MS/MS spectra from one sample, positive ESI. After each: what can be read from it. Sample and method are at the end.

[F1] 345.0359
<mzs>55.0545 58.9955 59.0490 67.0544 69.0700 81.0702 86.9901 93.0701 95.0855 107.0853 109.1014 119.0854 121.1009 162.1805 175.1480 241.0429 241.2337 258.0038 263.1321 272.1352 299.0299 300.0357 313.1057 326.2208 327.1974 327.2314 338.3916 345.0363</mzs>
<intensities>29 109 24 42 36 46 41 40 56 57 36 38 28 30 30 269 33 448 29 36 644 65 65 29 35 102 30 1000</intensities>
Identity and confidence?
Ion C16H13N2O3S2+, likely [M+H]+ of C16H12N2O3S2; structure open. Confidence 0.90. Observed at 5.0 min.
Possible structures for C16H12N2O3S2 [M+H]+ (probability): O=C(O)C1CSC(C2=NC3=CC(C=c4cc(O)ccc4=C3)S2)=N1 (8%); COc1ccc2c(ccc3nc(C4=NC(C(=O)O)CS4)sc32)c1 (in silico) (5%); not listed (87%)
Peaks: 345.0363 precursor; 299.0299 C15H11N2OS2+ (CH2O2 lost); 258.0038 C13H8NOS2+ (C3H5NO2 lost); 241.0429 C13H9N2OS+ (C3H4O2S lost); 86.9901 C3H3OS+; 67.0544 C5H7+; 58.9955 C2H3S+; 55.0545 C4H7+

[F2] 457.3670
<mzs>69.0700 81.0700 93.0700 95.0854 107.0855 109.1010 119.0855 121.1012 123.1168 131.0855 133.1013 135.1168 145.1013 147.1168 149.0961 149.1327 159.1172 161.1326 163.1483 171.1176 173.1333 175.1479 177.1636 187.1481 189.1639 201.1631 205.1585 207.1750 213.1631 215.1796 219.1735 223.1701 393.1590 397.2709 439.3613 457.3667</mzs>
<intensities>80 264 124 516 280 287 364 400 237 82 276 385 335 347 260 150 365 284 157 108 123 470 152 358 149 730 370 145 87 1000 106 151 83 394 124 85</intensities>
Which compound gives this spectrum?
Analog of 22-Hydoxy-2-hopen-1-one (CC(C)(O)C1CCC2(C)C1CCC1(C)C2CCC2C3(C)C(=O)C=CC(C)(C)C3CCC21C); mass difference +15.9949, +O. Ion C30H49O3+, neutral C30H48O3. Most simply an extra oxygen (hydroxylated or oxidized form), position undetermined. The link is tentative. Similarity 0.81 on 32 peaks. Observed at 6.6 min.
Peaks: 457.3667 precursor; 219.1735 C15H23O+; 215.1796 C16H23+; 213.1631 C16H21+; 207.1750 C14H23O+; 205.1585 C14H21O+; 201.1631 C15H21+; 189.1639 C14H21+; 187.1481 C14H19+; 177.1636 C13H21+; 175.1479 C13H19+; 173.1333 C13H17+; 171.1176 C13H15+; 163.1483 C12H19+; 161.1326 C12H17+; 159.1172 C12H15+; 149.1327 C11H17+; 149.0961 C10H13O+; 147.1168 C11H15+; 145.1013 C11H13+; 135.1168 C10H15+; 133.1013 C10H13+; 123.1168 C9H15+; 121.1012 C9H13+; 119.0855 C9H11+; 109.1010 C8H13+; 107.0855 C8H11+; 95.0854 C7H11+; 93.0700 C7H9+; 81.0700 C6H9+; 69.0700 C5H9+

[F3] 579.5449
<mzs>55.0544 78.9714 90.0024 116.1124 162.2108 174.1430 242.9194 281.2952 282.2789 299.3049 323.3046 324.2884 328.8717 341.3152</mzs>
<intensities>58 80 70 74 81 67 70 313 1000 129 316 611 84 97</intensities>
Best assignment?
Ion C36H71N2O3+, likely [M+H]+ of C36H70N2O3; structure open. Likely class: Fatty Acyls. Confidence 0.94. Observed at 9.8 min.
Possible structures for C36H70N2O3 [M+H]+ (probability): CCCCCCCCCCCCCCCC(=O)NCCN(C(C)=O)C(=O)CCCCCCCCCCCCCCC (in silico) (22%); not listed (78%)
Peaks: 341.3152 C20H41N2O2+; 324.2884 C20H38NO2+; 323.3046 C20H39N2O+; 299.3049 C18H39N2O+; 282.2789 C18H36NO+; 281.2952 C18H37N2+; 55.0544 C4H7+

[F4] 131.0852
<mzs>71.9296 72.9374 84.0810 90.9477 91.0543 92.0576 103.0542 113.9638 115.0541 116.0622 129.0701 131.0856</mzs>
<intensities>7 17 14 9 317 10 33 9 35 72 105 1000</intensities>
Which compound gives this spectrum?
The ion is C10H11+. Confidence 0.94. Observed at 4.5 min.
Peaks: 131.0856 precursor; 116.0622 C9H8+•; 115.0541 C9H7+ (CH4 lost); 103.0542 C8H7+ (C2H4 lost); 91.0543 C7H7+ (C3H4 lost)

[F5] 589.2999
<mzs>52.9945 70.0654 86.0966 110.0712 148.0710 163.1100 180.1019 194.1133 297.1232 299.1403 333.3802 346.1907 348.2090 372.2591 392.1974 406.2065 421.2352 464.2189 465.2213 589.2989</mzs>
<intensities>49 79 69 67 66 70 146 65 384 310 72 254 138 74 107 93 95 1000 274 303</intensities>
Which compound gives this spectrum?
Ion C33H41N4O6+, likely [M+H]+ of C33H40N4O6; structure open. Likely class: Tetrapyrroles and derivatives. Confidence 0.93. Observed at 4.3 min.
Possible structures for C33H40N4O6 [M+H]+ (probability): CCC1=C(C)C(C=c2[nH]c(=Cc3[nH]c(CC4NC(=O)C(C)=C4CC)c(C)c3CCC(=O)O)c(CCC(=O)O)c2C)=NC1=O (30%); not listed (70%)
Peaks: 589.2989 precursor; 464.2189 C26H30N3O5+ (C7H11NO lost); 392.1974 C23H26N3O3+ (C10H15NO3 lost); 348.2090 C24H28O2+•; 346.1907 C22H24N3O+; 299.1403 C17H19N2O3+; 297.1232 C17H17N2O3+; 194.1133 C6H16N3O4+; 180.1019 C10H14NO2+; 148.0710 C4H10N3O3+; 110.0712 C5H8N3+; 86.0966 C5H12N+; 70.0654 C4H8N+

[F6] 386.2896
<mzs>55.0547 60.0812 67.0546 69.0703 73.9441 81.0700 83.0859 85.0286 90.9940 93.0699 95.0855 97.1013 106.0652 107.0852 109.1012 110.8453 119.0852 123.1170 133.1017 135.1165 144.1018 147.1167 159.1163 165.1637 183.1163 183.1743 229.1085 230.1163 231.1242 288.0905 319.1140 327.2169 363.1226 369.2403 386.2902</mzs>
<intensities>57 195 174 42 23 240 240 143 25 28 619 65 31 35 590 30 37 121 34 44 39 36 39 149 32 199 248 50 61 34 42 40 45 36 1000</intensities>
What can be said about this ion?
The ion is C21H40NO5+. Confidence 1.00. Observed at 5.2 min.
Peaks: 386.2902 precursor; 327.2169 C18H31O5+ (C3H9N lost); 183.1743 C12H23O+; 183.1163 C14H15+; 165.1637 C12H21+; 159.1163 C12H15+; 147.1167 C11H15+; 144.1018 C7H14NO2+; 135.1165 C10H15+; 133.1017 C10H13+; 123.1170 C9H15+; 119.0852 C9H11+; 109.1012 C8H13+; 107.0852 C8H11+; 106.0652 C7H8N+; 97.1013 C7H13+; 95.0855 C7H11+; 93.0699 C7H9+; 85.0286 C4H5O2+; 83.0859 C6H11+; 81.0700 C6H9+; 69.0703 C5H9+; 67.0546 C5H7+; 60.0812 C3H10N+; 55.0547 C4H7+

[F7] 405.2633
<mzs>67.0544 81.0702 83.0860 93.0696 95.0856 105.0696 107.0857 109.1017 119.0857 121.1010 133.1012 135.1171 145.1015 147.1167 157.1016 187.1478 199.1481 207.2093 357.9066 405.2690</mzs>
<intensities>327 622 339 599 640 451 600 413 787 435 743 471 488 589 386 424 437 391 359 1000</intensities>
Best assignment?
Ion C24H37O5+, likely [M+H]+ of C24H36O5; structure open. Likely class: Prenol lipids. Confidence 0.77. Observed at 5.5 min.
Possible structures for C24H36O5 [M+H]+ (probability): C=C1CC23CCC4C(C)(COC(=O)CCC(=O)O)C(O)CCC4(C)C2CCC1C3 (13%); C=C1CC23CCC4C(C)(CO)C(OC(=O)CCC(=O)O)CCC4(C)C2CCC1C3 (5%); COC1=C2CCC3C(CCC4(C)C(OC(C)=O)CCC34)C2(C)CCC1OC(C)=O (3%); not listed (79%)
Peaks: 199.1481 C15H19+; 187.1478 C14H19+; 157.1016 C12H13+; 147.1167 C11H15+; 145.1015 C11H13+; 135.1171 C10H15+; 133.1012 C10H13+; 121.1010 C9H13+; 119.0857 C9H11+; 109.1017 C8H13+; 107.0857 C8H11+; 105.0696 C8H9+; 95.0856 C7H11+; 93.0696 C7H9+; 83.0860 C6H11+; 81.0702 C6H9+; 67.0544 C5H7+

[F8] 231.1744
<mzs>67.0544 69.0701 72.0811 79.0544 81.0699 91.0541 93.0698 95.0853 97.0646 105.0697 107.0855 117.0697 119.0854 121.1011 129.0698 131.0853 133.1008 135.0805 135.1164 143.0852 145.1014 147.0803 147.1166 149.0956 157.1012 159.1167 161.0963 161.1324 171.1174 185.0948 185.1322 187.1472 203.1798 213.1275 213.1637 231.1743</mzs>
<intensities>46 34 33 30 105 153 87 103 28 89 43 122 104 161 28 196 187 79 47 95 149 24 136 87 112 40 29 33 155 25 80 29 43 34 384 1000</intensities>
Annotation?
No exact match. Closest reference: FA 18:3 ([M+H-H2O]+ 261.2213), shifted by -30.0470 (-C2H6). That gives C16H23O+. Treat the relationship as a lead only. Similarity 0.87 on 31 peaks. Observed at 4.5 min.
Peaks: 231.1743 precursor; 213.1637 C16H21+ (H2O lost); 203.1798 C15H23+ (CO lost); 187.1472 C14H19+ (C2H4O lost); 185.1322 C14H17+ (C2H6O lost); 171.1174 C13H15+ (C3H8O lost); 161.1324 C12H17+ (C4H6O lost); 159.1167 C12H15+ (C4H8O lost); 157.1012 C12H13+ (C4H10O lost); 149.0956 C10H13O+ (C6H10 lost); 147.1166 C11H15+ (C5H8O lost); 145.1014 C11H13+ (C5H10O lost); 143.0852 C11H11+ (C5H12O lost); 135.1164 C10H15+ (C6H8O lost); 135.0805 C9H11O+ (C7H12 lost); 133.1008 C10H13+ (C6H10O lost); 131.0853 C10H11+ (C6H12O lost); 129.0698 C10H9+ (C6H14O lost); 121.1011 C9H13+ (C7H10O lost); 119.0854 C9H11+ (C7H12O lost); 117.0697 C9H9+ (C7H14O lost); 107.0855 C8H11+ (C8H12O lost); 105.0697 C8H9+ (C8H14O lost); 97.0646 C6H9O+ (C10H14 lost); 95.0853 C7H11+ (C9H12O lost); 93.0698 C7H9+ (C9H14O lost); 91.0541 C7H7+ (C9H16O lost); 81.0699 C6H9+ (C10H14O lost); 79.0544 C6H7+ (C10H16O lost); 69.0701 C5H9+ (C11H14O lost); 67.0544 C5H7+ (C11H16O lost)

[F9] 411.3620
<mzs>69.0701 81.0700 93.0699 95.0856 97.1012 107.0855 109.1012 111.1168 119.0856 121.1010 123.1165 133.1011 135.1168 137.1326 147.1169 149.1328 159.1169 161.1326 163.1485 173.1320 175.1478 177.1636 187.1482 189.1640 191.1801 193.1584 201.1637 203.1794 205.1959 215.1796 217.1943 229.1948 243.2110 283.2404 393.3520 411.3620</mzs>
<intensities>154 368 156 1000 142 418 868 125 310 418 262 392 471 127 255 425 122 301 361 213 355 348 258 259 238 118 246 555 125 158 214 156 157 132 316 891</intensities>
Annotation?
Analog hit: Beta-Boswellic acid | CC1CCC2(C)CCC3(C)C(=CCC4C5(C)CCC(O)C(C)(C(=O)O)C5CCC43C)C2C1C | [M+H-H2O]+ | delta -27.9949 | -CO. Ion formula C29H47O+. The formula is firmer than the structure. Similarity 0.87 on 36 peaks. Observed at 7.9 min.
Peaks: 411.3620 precursor; 217.1943 C16H25+ (C13H22O lost); 215.1796 C16H23+ (C13H24O lost); 205.1959 C15H25+; 203.1794 C15H23+; 201.1637 C15H21+; 193.1584 C13H21O+; 191.1801 C14H23+; 189.1640 C14H21+; 187.1482 C14H19+; 177.1636 C13H21+; 175.1478 C13H19+; 173.1320 C13H17+; 163.1485 C12H19+; 161.1326 C12H17+; 159.1169 C12H15+; 149.1328 C11H17+; 147.1169 C11H15+; 137.1326 C10H17+; 135.1168 C10H15+; 133.1011 C10H13+; 123.1165 C9H15+; 121.1010 C9H13+; 119.0856 C9H11+; 111.1168 C8H15+; 109.1012 C8H13+; 107.0855 C8H11+; 95.0856 C7H11+; 93.0699 C7H9+; 81.0700 C6H9+; 69.0701 C5H9+

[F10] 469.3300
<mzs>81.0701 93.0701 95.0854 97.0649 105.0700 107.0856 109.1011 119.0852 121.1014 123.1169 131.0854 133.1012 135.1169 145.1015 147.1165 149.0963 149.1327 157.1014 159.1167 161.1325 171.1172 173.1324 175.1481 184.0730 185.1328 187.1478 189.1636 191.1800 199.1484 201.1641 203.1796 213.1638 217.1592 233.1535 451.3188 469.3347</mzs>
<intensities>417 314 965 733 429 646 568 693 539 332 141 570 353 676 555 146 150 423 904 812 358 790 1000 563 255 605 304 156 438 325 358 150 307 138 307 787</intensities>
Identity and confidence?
[M+H]+ of C30H44O4; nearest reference CC1(C(=O)O)CCC2(C)CCC3(C)C(=C2C1)CC(=O)C1C2(C)CCC(=O)C(C)(C)C2CCC13C, or a close isomer. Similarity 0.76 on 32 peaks. Observed at 5.5 min.
Peaks: 469.3347 precursor; 451.3188 C30H43O3+ (H2O lost); 217.1592 C15H21O+; 199.1484 C15H19+; 189.1636 C14H21+; 187.1478 C14H19+; 175.1481 C13H19+; 173.1324 C13H17+; 171.1172 C13H15+; 161.1325 C12H17+; 159.1167 C12H15+; 157.1014 C12H13+; 149.1327 C11H17+; 149.0963 C10H13O+; 147.1165 C11H15+; 145.1015 C11H13+; 135.1169 C10H15+; 133.1012 C10H13+; 131.0854 C10H11+; 123.1169 C9H15+; 121.1014 C9H13+; 119.0852 C9H11+; 109.1011 C8H13+; 107.0856 C8H11+; 105.0700 C8H9+; 95.0854 C7H11+; 93.0701 C7H9+; 81.0701 C6H9+

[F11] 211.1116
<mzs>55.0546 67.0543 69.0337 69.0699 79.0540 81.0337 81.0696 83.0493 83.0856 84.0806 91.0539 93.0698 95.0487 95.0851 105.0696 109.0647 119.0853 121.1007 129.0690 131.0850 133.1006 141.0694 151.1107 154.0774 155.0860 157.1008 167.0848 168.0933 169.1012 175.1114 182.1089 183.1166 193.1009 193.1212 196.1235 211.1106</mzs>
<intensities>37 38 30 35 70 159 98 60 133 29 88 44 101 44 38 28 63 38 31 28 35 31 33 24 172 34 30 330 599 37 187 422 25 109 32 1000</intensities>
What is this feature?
The ion is C15H15O+. Confidence 0.92. Observed at 3.8 min.
Peaks: 211.1106 precursor; 193.1009 C15H13+ (H2O lost); 183.1166 C14H15+ (CO lost); 182.1089 C14H14+•; 169.1012 C13H13+ (C2H2O lost); 168.0933 C13H12+•; 167.0848 C13H11+ (C2H4O lost); 157.1008 C12H13+ (C3H2O lost); 155.0860 C12H11+ (C3H4O lost); 141.0694 C11H9+ (C4H6O lost); 131.0850 C10H11+ (C5H4O lost); 129.0690 C10H9+ (C5H6O lost); 119.0853 C9H11+ (C6H4O lost); 109.0647 C7H9O+ (C8H6 lost); 105.0696 C8H9+ (C7H6O lost); 95.0851 C7H11+ (C8H4O lost); 95.0487 C6H7O+ (C9H8 lost); 93.0698 C7H9+ (C8H6O lost); 91.0539 C7H7+ (C8H8O lost); 83.0493 C5H7O+ (C10H8 lost); 81.0696 C6H9+ (C9H6O lost); 81.0337 C5H5O+ (C10H10 lost); 79.0540 C6H7+ (C9H8O lost); 69.0699 C5H9+ (C10H6O lost); 69.0337 C4H5O+ (C11H10 lost); 67.0543 C5H7+ (C10H8O lost); 55.0546 C4H7+ (C11H8O lost)

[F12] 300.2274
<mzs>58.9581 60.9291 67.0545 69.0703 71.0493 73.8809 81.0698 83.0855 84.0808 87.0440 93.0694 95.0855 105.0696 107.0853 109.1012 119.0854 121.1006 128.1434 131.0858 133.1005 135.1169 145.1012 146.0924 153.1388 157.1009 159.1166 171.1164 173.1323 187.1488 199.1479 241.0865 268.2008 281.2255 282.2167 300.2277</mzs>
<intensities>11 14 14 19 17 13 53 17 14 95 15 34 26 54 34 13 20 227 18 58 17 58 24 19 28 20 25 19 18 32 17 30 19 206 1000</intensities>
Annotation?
Formula only (level 4): C15H29N3O3, [M+H]+. Observed at 4.1 min.
Peaks: 300.2277 precursor; 282.2167 C15H28N3O2+ (H2O lost); 268.2008 C14H26N3O2+ (CH4O lost); 187.1488 C14H19+ (CH11N3O3 lost); 173.1323 C13H17+ (C2H13N3O3 lost); 171.1164 C13H15+ (C2H15N3O3 lost); 159.1166 C12H15+ (C3H15N3O3 lost); 157.1009 C12H13+ (C3H17N3O3 lost); 153.1388 C9H17N2+ (C6H13NO3 lost); 146.0924 C5H12N3O2+ (C10H18O lost); 145.1012 C11H13+ (C4H17N3O3 lost); 135.1169 C10H15+ (C5H15N3O3 lost); 133.1005 C10H13+ (C5H17N3O3 lost); 131.0858 C10H11+ (C5H19N3O3 lost); 128.1434 C8H18N+ (C7H12N2O3 lost); 121.1006 C9H13+ (C6H17N3O3 lost); 119.0854 C9H11+ (C6H19N3O3 lost); 109.1012 C8H13+ (C7H17N3O3 lost); 107.0853 C8H11+ (C7H19N3O3 lost); 105.0696 C8H9+ (C7H21N3O3 lost); 95.0855 C7H11+; 93.0694 C7H9+; 87.0440 C4H7O2+; 84.0808 C5H10N+; 83.0855 C6H11+; 81.0698 C6H9+; 71.0493 C4H7O+; 69.0703 C5H9+; 67.0545 C5H7+

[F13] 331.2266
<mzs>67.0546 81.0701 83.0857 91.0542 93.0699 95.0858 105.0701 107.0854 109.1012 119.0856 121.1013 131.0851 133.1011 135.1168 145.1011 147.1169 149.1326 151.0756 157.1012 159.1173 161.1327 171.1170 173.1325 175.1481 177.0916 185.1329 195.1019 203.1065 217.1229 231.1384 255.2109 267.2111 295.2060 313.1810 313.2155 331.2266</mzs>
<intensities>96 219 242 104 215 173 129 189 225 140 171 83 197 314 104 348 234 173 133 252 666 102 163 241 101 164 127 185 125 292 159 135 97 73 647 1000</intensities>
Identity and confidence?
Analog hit: Androsterone | CC12CCC3C(CCC4CC(O)CCC43C)C1CCC2=O | [M+H-H2O]+ | delta +58.0055 | +C2H2O2. That gives C21H31O3+. Treat the relationship as a lead only. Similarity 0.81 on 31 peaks. Observed at 4.1 min.
Peaks: 331.2266 precursor; 313.2155 C21H29O2+ (H2O lost); 255.2109 C19H27+ (C2H4O3 lost); 231.1384 C15H19O2+ (C6H12O lost); 217.1229 C14H17O2+ (C7H14O lost); 203.1065 C13H15O2+ (C8H16O lost); 195.1019 C11H15O3+ (C10H16 lost); 185.1329 C14H17+ (C7H14O3 lost); 177.0916 C11H13O2+ (C10H18O lost); 175.1481 C13H19+ (C8H12O3 lost); 173.1325 C13H17+ (C8H14O3 lost); 171.1170 C13H15+ (C8H16O3 lost); 161.1327 C12H17+ (C9H14O3 lost); 159.1173 C12H15+ (C9H16O3 lost); 157.1012 C12H13+ (C9H18O3 lost); 151.0756 C9H11O2+ (C12H20O lost); 149.1326 C11H17+ (C10H14O3 lost); 147.1169 C11H15+ (C10H16O3 lost); 145.1011 C11H13+ (C10H18O3 lost); 135.1168 C10H15+ (C11H16O3 lost); 133.1011 C10H13+ (C11H18O3 lost); 131.0851 C10H11+; 121.1013 C9H13+; 119.0856 C9H11+; 109.1012 C8H13+; 107.0854 C8H11+; 105.0701 C8H9+; 95.0858 C7H11+; 93.0699 C7H9+; 91.0542 C7H7+; 83.0857 C6H11+; 81.0701 C6H9+; 67.0546 C5H7+

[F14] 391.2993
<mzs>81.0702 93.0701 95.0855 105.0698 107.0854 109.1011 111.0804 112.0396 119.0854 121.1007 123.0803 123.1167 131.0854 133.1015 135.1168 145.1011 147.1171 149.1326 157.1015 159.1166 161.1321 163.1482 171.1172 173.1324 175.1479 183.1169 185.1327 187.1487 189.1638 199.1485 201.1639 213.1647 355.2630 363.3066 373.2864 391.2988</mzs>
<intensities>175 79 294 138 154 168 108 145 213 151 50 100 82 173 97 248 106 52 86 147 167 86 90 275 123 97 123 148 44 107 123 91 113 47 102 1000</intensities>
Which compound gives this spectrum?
The ion is C28H39O+. Another ion of the same compound would help confirm this. Confidence 0.93. Observed at 5.8 min.
Peaks: 391.2988 precursor; 213.1647 C16H21+ (C12H18O lost); 201.1639 C15H21+ (C13H18O lost); 199.1485 C15H19+ (C13H20O lost); 189.1638 C14H21+; 187.1487 C14H19+; 185.1327 C14H17+; 183.1169 C14H15+; 175.1479 C13H19+; 173.1324 C13H17+; 171.1172 C13H15+; 163.1482 C12H19+; 161.1321 C12H17+; 159.1166 C12H15+; 157.1015 C12H13+; 149.1326 C11H17+; 147.1171 C11H15+; 145.1011 C11H13+; 135.1168 C10H15+; 133.1015 C10H13+; 131.0854 C10H11+; 123.1167 C9H15+; 123.0803 C8H11O+; 121.1007 C9H13+; 119.0854 C9H11+; 111.0804 C7H11O+; 109.1011 C8H13+; 107.0854 C8H11+; 105.0698 C8H9+; 95.0855 C7H11+; 93.0701 C7H9+; 81.0702 C6H9+

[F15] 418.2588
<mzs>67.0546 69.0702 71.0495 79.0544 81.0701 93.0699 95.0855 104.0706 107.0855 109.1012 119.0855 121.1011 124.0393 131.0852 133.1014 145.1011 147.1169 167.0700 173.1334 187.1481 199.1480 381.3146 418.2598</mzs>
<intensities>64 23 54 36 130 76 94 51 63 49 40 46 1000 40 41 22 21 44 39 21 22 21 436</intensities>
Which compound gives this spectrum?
Formula C24H35NO5 ([M+H]+), rings plus double bonds: 8. No structure assigned. Observed at 4.3 min.
Peaks: 418.2598 precursor; 167.0700 C9H11O3+; 133.1014 C10H13+; 131.0852 C10H11+; 124.0393 C6H6NO2+; 121.1011 C9H13+; 119.0855 C9H11+; 109.1012 C8H13+; 107.0855 C8H11+; 104.0706 C4H10NO2+; 95.0855 C7H11+; 93.0699 C7H9+; 81.0701 C6H9+; 71.0495 C4H7O+; 67.0546 C5H7+

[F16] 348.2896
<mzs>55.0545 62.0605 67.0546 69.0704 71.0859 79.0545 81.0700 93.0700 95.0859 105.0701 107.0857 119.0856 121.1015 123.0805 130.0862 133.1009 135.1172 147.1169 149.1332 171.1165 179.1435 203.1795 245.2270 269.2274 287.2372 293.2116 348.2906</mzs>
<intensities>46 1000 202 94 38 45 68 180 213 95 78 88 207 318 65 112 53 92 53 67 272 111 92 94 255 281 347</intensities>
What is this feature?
Level 3: NAE 20:4 | C22H37NO2 | [M+H]+. Observed at 7.0 min.
Peaks: 348.2906 precursor; 287.2372 C20H31O+ (C2H7NO lost); 269.2274 C20H29+ (C2H9NO2 lost); 245.2270 C18H29+ (C4H9NO2 lost); 203.1795 C15H23+ (C7H15NO2 lost); 179.1435 C12H19O+ (C10H19NO lost); 171.1165 C13H15+ (C9H23NO2 lost); 149.1332 C11H17+ (C11H21NO2 lost); 147.1169 C11H15+; 135.1172 C10H15+; 133.1009 C10H13+; 130.0862 C6H12NO2+; 123.0805 C8H11O+; 121.1015 C9H13+; 119.0856 C9H11+; 107.0857 C8H11+; 105.0701 C8H9+; 95.0859 C7H11+; 93.0700 C7H9+; 81.0700 C6H9+; 79.0545 C6H7+; 69.0704 C5H9+; 67.0546 C5H7+; 62.0605 C2H8NO+; 55.0545 C4H7+

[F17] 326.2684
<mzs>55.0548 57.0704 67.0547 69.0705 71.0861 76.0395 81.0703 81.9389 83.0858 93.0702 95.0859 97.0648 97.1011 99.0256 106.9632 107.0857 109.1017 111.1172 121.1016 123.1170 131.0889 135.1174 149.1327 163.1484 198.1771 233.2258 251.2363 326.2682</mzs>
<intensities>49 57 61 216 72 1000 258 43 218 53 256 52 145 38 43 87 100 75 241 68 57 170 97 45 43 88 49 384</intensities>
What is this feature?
The ion is C19H36NO3+. Likely class: Carboxylic acids and derivatives. Confidence 1.00. Observed at 6.8 min.
Peaks: 326.2682 precursor; 251.2363 C17H31O+ (C2H5NO2 lost); 233.2258 C17H29+ (C2H7NO3 lost); 163.1484 C12H19+ (C7H17NO3 lost); 149.1327 C11H17+ (C8H19NO3 lost); 135.1174 C10H15+ (C9H21NO3 lost); 123.1170 C9H15+; 121.1016 C9H13+; 111.1172 C8H15+; 109.1017 C8H13+; 107.0857 C8H11+; 97.1011 C7H13+; 97.0648 C6H9O+; 95.0859 C7H11+; 93.0702 C7H9+; 83.0858 C6H11+; 81.0703 C6H9+; 76.0395 C2H6NO2+; 71.0861 C5H11+; 69.0705 C5H9+; 67.0547 C5H7+; 57.0704 C4H9+; 55.0548 C4H7+

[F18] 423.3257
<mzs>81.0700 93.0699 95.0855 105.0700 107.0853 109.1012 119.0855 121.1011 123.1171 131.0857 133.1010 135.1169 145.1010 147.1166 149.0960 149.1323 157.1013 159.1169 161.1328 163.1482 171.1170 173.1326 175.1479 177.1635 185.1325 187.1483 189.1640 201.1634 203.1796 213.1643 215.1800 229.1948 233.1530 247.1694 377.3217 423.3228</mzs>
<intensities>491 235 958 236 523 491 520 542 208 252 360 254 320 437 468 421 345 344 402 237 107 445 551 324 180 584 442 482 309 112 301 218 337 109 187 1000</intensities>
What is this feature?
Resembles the [M+H-H2O]+ spectrum of Ursolic acid (CC1CCC2(C(=O)O)CCC3(C)C(=CCC4C5(C)CCC(O)C(C)(C)C5CCC43C)C2C1C, m/z 439.3571); the precursor differs by -CH4. Ion formula C29H43O2+. The formula is firmer than the structure. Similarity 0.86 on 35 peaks. Observed at 5.9 min.
Peaks: 423.3228 precursor; 377.3217 C28H41+ (CH2O2 lost); 247.1694 C16H23O2+ (C13H20 lost); 233.1530 C15H21O2+ (C14H22 lost); 215.1800 C16H23+; 203.1796 C15H23+; 201.1634 C15H21+; 189.1640 C14H21+; 187.1483 C14H19+; 185.1325 C14H17+; 177.1635 C13H21+; 175.1479 C13H19+; 173.1326 C13H17+; 171.1170 C13H15+; 163.1482 C12H19+; 161.1328 C12H17+; 159.1169 C12H15+; 157.1013 C12H13+; 149.1323 C11H17+; 147.1166 C11H15+; 145.1010 C11H13+; 135.1169 C10H15+; 133.1010 C10H13+; 131.0857 C10H11+; 123.1171 C9H15+; 121.1011 C9H13+; 119.0855 C9H11+; 109.1012 C8H13+; 107.0853 C8H11+; 105.0700 C8H9+; 95.0855 C7H11+; 93.0699 C7H9+; 81.0700 C6H9+

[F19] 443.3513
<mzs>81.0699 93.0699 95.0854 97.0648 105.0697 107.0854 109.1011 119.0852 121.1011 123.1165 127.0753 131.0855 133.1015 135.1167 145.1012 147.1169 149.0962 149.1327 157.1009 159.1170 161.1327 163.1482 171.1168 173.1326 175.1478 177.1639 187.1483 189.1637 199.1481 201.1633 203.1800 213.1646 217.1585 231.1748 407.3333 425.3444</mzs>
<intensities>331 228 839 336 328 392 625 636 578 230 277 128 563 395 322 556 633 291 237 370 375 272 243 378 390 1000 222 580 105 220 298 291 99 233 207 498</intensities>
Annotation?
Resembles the [M+H]+ spectrum of Soyaspongenol C (CC1(C)C=CC2(C)CCC3(C)C(=CCC4C5(C)CCC(O)C(C)(CO)C5CCC43C)C2C1, m/z 441.3727); the precursor differs by +O -CH2. Formula C29H46O3, [M+H]+. The link is tentative. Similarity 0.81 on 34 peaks. Observed at 6.1 min.
Peaks: 231.1748 C16H23O+; 217.1585 C15H21O+; 213.1646 C16H21+; 203.1800 C15H23+; 201.1633 C15H21+; 199.1481 C15H19+; 189.1637 C14H21+; 187.1483 C14H19+; 177.1639 C13H21+; 175.1478 C13H19+; 173.1326 C13H17+; 163.1482 C12H19+; 161.1327 C12H17+; 159.1170 C12H15+; 149.1327 C11H17+; 149.0962 C10H13O+; 147.1169 C11H15+; 145.1012 C11H13+; 135.1167 C10H15+; 133.1015 C10H13+; 131.0855 C10H11+; 123.1165 C9H15+; 121.1011 C9H13+; 119.0852 C9H11+; 109.1011 C8H13+; 107.0854 C8H11+; 105.0697 C8H9+; 97.0648 C6H9O+; 95.0854 C7H11+; 93.0699 C7H9+; 81.0699 C6H9+

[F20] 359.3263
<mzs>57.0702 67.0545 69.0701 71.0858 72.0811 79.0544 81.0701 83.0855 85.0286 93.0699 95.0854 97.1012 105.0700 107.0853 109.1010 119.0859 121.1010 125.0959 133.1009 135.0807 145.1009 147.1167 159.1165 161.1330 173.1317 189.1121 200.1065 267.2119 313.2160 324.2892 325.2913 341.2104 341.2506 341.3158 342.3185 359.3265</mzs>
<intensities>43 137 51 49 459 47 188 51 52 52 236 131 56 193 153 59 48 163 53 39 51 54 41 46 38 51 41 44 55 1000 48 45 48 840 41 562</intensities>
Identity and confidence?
Ion C20H43N2O3+, likely [M+H]+ of C20H42N2O3; structure open. Confidence 0.89. Observed at 4.7 min.
Possible structures for C20H42N2O3 [M+H]+ (probability): NCCCCNC(=O)CCCCCCCCC(O)CCCCCCO (in silico) (7%); NCCCCNC(=O)CCCCCCCC(O)CCCCCCCO (in silico) (4%); not listed (89%)
Peaks: 359.3265 precursor; 341.3158 C20H41N2O2+ (H2O lost); 324.2892 C20H38NO2+ (H2O + NH3 lost); 161.1330 C12H17+ (C8H26N2O3 lost); 159.1165 C12H15+; 147.1167 C11H15+; 145.1009 C11H13+; 133.1009 C10H13+; 125.0959 C8H13O+; 121.1010 C9H13+; 119.0859 C9H11+; 109.1010 C8H13+; 107.0853 C8H11+; 105.0700 C8H9+; 97.1012 C7H13+; 95.0854 C7H11+; 93.0699 C7H9+; 85.0286 C4H5O2+; 83.0855 C6H11+; 81.0701 C6H9+; 79.0544 C6H7+; 72.0811 C4H10N+; 71.0858 C5H11+; 69.0701 C5H9+; 67.0545 C5H7+; 57.0702 C4H9+

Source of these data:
Organism: Mus musculus
Acquired on: Q Exactive
Latitude and longitude as deposited: 42.06 N, 87.67 W
Method: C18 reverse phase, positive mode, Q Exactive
Strain: C57BL/6N
Sleep: sleep deprivation
Material: stool
Extract: methanol-water (1:1)
Time: surgery
Treatment: MV
Study: ONR Primary - Stool
MassIVE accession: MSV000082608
